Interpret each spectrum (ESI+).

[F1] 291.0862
DOMINANT [over 50%]: 139.0393 [C7H7O3+ (C8H8O3 lost)]
INTERMEDIATE [10 to 50%]: 123.0442 [C7H7O2+ (C8H8O4 lost)],147.0442 [C9H7O2+ (C6H8O4 lost)],165.0547 [C9H9O3+ (C6H6O3 lost)]
MINOR [up to 10%]: 140.0425,207.0654 [C11H11O4+ (C4H4O2 lost)]
ID: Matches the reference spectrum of epicatechin. Formula C15H14O6, ion [M+H]+, structure Oc1cc(O)c2c(c1)OC(c1ccc(O)c(O)c1)C(O)C2. Could also be 3`,4,4`,5,7-Pentahydroxyflavan (Oc1cc(O)c2c(c1)OC(c1ccc(O)c(O)c1)CC2O). It comes off at 121 s.

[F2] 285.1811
DOMINANT [over 50%]: 116.0707 [C5H10NO2+ (C9H15NO2 lost)],249.1595 [C14H21N2O2+ (2 H2O lost)],267.1701 [C14H23N2O3+ (H2O lost)]
INTERMEDIATE [10 to 50%]: 70.0654 [C4H8N+],86.0964 [C5H12N+ (C9H13NO4 lost)],113.0822,143.1181 [C7H15N2O+ (C7H10O3 lost)],221.1648 [C13H21N2O+ (CH2O2 + H2O lost)],250.1630,268.1739,285.1810 [C14H25N2O4+ precursor]
MINOR [up to 10%]: 72.0807 [C4H10N+],105.0698 [C8H9+ (C6H16N2O4 lost)],161.1285 [C7H17N2O2+ (C7H8O2 lost)],164.9204,193.8885
ID: Tentative composition C14H25N2O4+. Estimated probability 0.82. It comes off at 121 s.

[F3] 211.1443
DOMINANT [over 50%]: 193.1340 [C11H17N2O+ (H2O lost)],211.1443 [C11H19N2O2+ precursor]
INTERMEDIATE [10 to 50%]: 95.0491 [C6H7O+ (C5H12N2O lost)],99.0441 [C5H7O2+ (C6H12N2 lost)],194.1374
MINOR [up to 10%]: 59.0496 [C3H7O+ (C8H12N2O lost)],71.0494 [C4H7O+ (C7H12N2O lost)],105.0336 [C7H5O+ (C4H14N2O lost)],109.0649 [C7H9O+ (C4H10N2O lost)],135.0806 [C9H11O+ (C2H8N2O lost)],140.0473,149.0598,151.1117 [C10H15O+ (CH4N2O lost)],153.0910 [C9H13O2+ (C2H6N2 lost)],155.0703,163.0391,165.1389 [C10H17N2+ (CH2O2 lost)],169.1223 [C10H17O2+ (CH2N2 lost)]
ID: Composition C11H19N2O2+; not identified further. Estimated probability 0.99. It comes off at 124 s.

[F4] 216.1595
DOMINANT [over 50%]: 198.1492 [C11H20NO2+ (H2O lost)],216.1594 [C11H22NO3+ precursor]
INTERMEDIATE [10 to 50%]: 70.0654 [C4H8N+ (C7H14O3 lost)],72.0811 [C4H10N+ (C7H12O3 lost)],93.0699 [C7H9+ (C4H13NO3 lost)],99.0440 [C5H7O2+ (C6H15NO lost)],107.0856 [C8H11+ (C3H11NO3 lost)],135.0806 [C9H11O+ (C2H11NO2 lost)],153.0912 [C9H13O2+ (C2H9NO lost)],180.1384 [C11H18NO+ (2 H2O lost)],181.0861,183.1018,199.0968
MINOR [up to 10%]: 81.0700 [C6H9+ (C5H13NO3 lost)],84.0445 [C4H6NO+ (C7H16O2 lost)],95.0491 [C6H7O+ (C5H15NO2 lost)],95.0856 [C7H11+ (C4H11NO3 lost)],111.0804 [C7H11O+ (C4H11NO2 lost)],121.1012 [C9H13+ (C2H9NO3 lost)],123.0807 [C8H11O+ (C3H11NO2 lost)],125.0599,125.0962 [C8H13O+ (C3H9NO2 lost)],135.1170 [C10H15+ (CH7NO3 lost)],139.0757 [C8H11O2+ (C3H11NO lost)],162.1281 [C11H16N+ (3 H2O lost)],181.1223 [C11H17O2+ (H2O + NH3 lost)],192.9778,199.1528
ID: Ion C11H22NO3+, likely [M+H]+ of C11H21NO3; structure open. Estimated probability 0.77. It comes off at 127 s.

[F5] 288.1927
DOMINANT [over 50%]: 129.1024 [C6H13N2O+ (C7H13NO3 lost)]
INTERMEDIATE [10 to 50%]: 72.0810 [C4H10N+],86.0965 [C5H12N+],143.1180 [C7H15N2O+ (C6H11NO3 lost)],157.0971 [C7H13N2O2+ (C6H13NO2 lost)]
MINOR [up to 10%]: 90.9767,130.1060,132.1020 [C6H14NO2+ (C7H12N2O2 lost)],171.1130 [C8H15N2O2+ (C5H11NO2 lost)]
ID: Ion C13H26N3O4+, likely [M+H]+ of C13H25N3O4; structure open. Estimated probability 0.97. It comes off at 128 s.
Ranked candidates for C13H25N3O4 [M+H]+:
Gly-Val-Leu, CC(C)CC(NC(=O)C(NC(=O)CN)C(C)C)C(=O)O, p=32%
Gly-Val-Ile, CCC(C)C(NC(=O)C(NC(=O)CN)C(C)C)C(=O)O, p=7%
other, p=61%

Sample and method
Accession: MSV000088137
